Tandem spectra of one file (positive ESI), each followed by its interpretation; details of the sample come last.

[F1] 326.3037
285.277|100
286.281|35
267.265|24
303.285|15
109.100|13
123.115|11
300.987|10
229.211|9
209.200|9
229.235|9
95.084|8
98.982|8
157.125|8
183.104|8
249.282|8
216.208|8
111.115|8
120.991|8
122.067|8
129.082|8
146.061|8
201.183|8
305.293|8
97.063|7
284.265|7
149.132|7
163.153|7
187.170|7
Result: Ion formula C20H40NO2+; adduct and structure open. Retention 71 s.
Fragment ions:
  m/z 285.277 C18H37O2+ (C2H3N lost)
  m/z 267.265 C18H35O+ (C2H5NO lost)
  m/z 201.183 C12H25O2+
  m/z 187.170 C11H23O2+
  m/z 149.132 C11H17+
  m/z 123.115 C9H15+
  m/z 111.115 C8H15+
  m/z 109.100 C8H13+
  m/z 97.063 C6H9O+
  m/z 95.084 C7H11+

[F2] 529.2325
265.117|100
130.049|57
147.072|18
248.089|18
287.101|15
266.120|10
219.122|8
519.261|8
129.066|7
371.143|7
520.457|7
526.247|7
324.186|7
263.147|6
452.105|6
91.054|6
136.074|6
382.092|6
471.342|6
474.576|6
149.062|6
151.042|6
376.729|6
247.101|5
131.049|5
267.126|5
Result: Ion formula C26H33N4O8+; adduct and structure open. Retention 127 s.
Fragment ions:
  m/z 382.092 C20H16NO7+
  m/z 287.101 C15H15N2O4+
  m/z 267.126 C8H19N4O6+
  m/z 265.117 C13H17N2O4+
  m/z 248.089 C13H14NO4+
  m/z 247.101 C8H15N4O5+
  m/z 131.049 C9H7O+
  m/z 130.049 C5H8NO3+
  m/z 129.066 C5H9N2O2+
  m/z 91.054 C7H7+

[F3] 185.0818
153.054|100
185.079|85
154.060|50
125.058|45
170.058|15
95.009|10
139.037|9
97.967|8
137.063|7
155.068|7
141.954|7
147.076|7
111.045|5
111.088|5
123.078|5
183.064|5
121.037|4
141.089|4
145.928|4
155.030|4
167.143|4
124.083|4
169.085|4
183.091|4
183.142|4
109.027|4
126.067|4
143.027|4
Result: Ion formula C9H13O4+; adduct and structure open. Likely class: Phenols. May be an in-source fragment. Retention 133 s.
Fragment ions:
  m/z 185.079 precursor
  m/z 155.068 C8H11O3+ (CH2O lost)
  m/z 153.054 C8H9O3+ (CH4O lost)
  m/z 141.089 C8H13O2+ (CO2 lost)
  m/z 139.037 C7H7O3+ (C2H6O lost)
  m/z 125.058 C7H9O2+ (C2H4O2 lost)
  m/z 123.078 C8H11O+ (CH2O3 lost)
  m/z 111.045 C6H7O2+ (C3H6O2 lost)
  m/z 109.027 C6H5O2+ (C3H8O2 lost)

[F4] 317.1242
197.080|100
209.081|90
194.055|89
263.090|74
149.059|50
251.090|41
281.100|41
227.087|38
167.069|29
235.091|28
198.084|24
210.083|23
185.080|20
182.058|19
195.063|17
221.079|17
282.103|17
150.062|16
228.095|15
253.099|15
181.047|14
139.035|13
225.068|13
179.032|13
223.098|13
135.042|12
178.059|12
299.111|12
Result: Likely formula C14H20O8 ([M+H]+, ion C14H21O8+). Retention 138 s.
Fragment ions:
  m/z 299.111 C14H19O7+ (H2O lost)
  m/z 281.100 C14H17O6+ (2 H2O lost)
  m/z 263.090 C14H15O5+ (3 H2O lost)
  m/z 251.090 C13H15O5+ (CH6O3 lost)
  m/z 221.079 C12H13O4+ (C2H8O4 lost)
  m/z 209.081 C11H13O4+
  m/z 197.080 C10H13O4+
  m/z 195.063 C10H11O4+
  m/z 185.080 C9H13O4+
  m/z 181.047 C9H9O4+
  m/z 167.069 C9H11O3+
  m/z 149.059 C9H9O2+
  m/z 135.042 C8H7O2+

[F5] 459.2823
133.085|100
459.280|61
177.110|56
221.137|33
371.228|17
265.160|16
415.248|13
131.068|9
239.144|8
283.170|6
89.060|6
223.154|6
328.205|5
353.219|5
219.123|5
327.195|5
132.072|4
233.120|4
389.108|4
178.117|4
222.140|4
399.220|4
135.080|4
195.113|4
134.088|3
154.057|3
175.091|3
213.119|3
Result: Best structure, with high confidence: decaethylene glycol, OCCOCCOCCOCCOCCOCCOCCOCCOCCOCCO (C20H42O11, [M+H]+). Likely class: Organooxygen compounds. Retention 160 s.
Possible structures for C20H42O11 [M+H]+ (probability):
  decaethylene glycol, OCCOCCOCCOCCOCCOCCOCCOCCOCCOCCO: 0.92
  none of these: 0.08
Fragment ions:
  m/z 459.280 precursor
  m/z 415.248 C18H39O10+ (C2H4O lost)
  m/z 371.228 C16H35O9+ (*OCCOCCOCCOCCOCCOCCOCCOCCO)
  m/z 353.219 C16H33O8+ (*CCOCCOCCOCCOCCOCCOCCOCCO)
  m/z 265.160 C12H25O6+ (*CCOCCOCCOCCOCCOCCO)
  m/z 239.144 C17H19O+
  m/z 223.154 C10H23O5+ (*CCOCCOCCOCCOCCO)
  m/z 221.137 C10H21O5+ (*CCOCCOCCOCCOCCO)
  m/z 219.123 C10H19O5+
  m/z 177.110 C8H17O4+ (*CCOCCOCCOCCO)
  m/z 133.085 C6H13O3+ (*CCOCCOCCO)
  m/z 131.068 C6H11O3+
  m/z 89.060 C4H9O2+ (*CCOCCO)

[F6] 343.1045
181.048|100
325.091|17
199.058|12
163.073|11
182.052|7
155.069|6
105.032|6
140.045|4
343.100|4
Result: Ion formula C15H19O9+; adduct and structure open. Retention 171 s.
Fragment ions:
  m/z 325.091 C15H17O8+ (H2O lost)
  m/z 199.058 C9H11O5+
  m/z 181.048 C9H9O4+
  m/z 163.073 C10H11O2+
  m/z 155.069 C8H11O3+
  m/z 105.032 C7H5O+

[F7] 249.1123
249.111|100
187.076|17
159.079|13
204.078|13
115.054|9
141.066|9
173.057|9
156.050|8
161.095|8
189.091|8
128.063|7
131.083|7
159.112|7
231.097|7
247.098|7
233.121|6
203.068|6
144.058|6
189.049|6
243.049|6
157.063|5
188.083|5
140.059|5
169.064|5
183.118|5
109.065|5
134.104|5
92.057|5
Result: Ion formula C14H17O4+; adduct and structure open. Retention 172 s.
Fragment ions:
  m/z 249.111 precursor
  m/z 203.068 C12H11O3+ (C2H6O lost)
  m/z 189.091 C12H13O2+ (C2H4O2 lost)
  m/z 187.076 C12H11O2+ (C2H6O2 lost)
  m/z 173.057 C11H9O2+ (C3H8O2 lost)
  m/z 169.064 C12H9O+ (C2H8O3 lost)
  m/z 161.095 C11H13O+ (C3H4O3 lost)
  m/z 159.079 C11H11O+ (C3H6O3 lost)
  m/z 157.063 C11H9O+ (C3H8O3 lost)
  m/z 131.083 C10H11+
  m/z 115.054 C9H7+
  m/z 109.065 C7H9O+

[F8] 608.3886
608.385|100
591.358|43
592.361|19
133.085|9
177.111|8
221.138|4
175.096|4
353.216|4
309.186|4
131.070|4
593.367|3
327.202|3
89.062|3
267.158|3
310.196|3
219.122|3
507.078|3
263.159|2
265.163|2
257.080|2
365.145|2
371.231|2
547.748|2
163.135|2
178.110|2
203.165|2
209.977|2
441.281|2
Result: Best structure, with high confidence: HO-PEG13-OH, OCCOCCOCCOCCOCCOCCOCCOCCOCCOCCOCCOCCOCCO (C26H54O14, [M+NH4]+). Retention 176 s.
Possible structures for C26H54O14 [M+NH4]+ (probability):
  HO-PEG13-OH, OCCOCCOCCOCCOCCOCCOCCOCCOCCOCCOCCOCCOCCO: 1.00
  none of these: 0.00
Fragment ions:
  m/z 608.385 precursor
  m/z 591.358 C26H55O14+ (NH3 lost)
  m/z 267.158 C15H23O4+
  m/z 265.163 C12H25O6+ (*CCOCCOCCOCCOCCOCCO)
  m/z 257.080 C15H13O4+
  m/z 221.138 C10H21O5+ (*CCOCCOCCOCCOCCO)
  m/z 219.122 C10H19O5+
  m/z 177.111 C8H17O4+ (*CCOCCOCCOCCO)
  m/z 175.096 C8H15O4+
  m/z 133.085 C6H13O3+ (*CCOCCOCCO)
  m/z 131.070 C6H11O3+

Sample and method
Source: Homo sapiens
Instrument: maXis
Sample metadata: material: skin swab
Data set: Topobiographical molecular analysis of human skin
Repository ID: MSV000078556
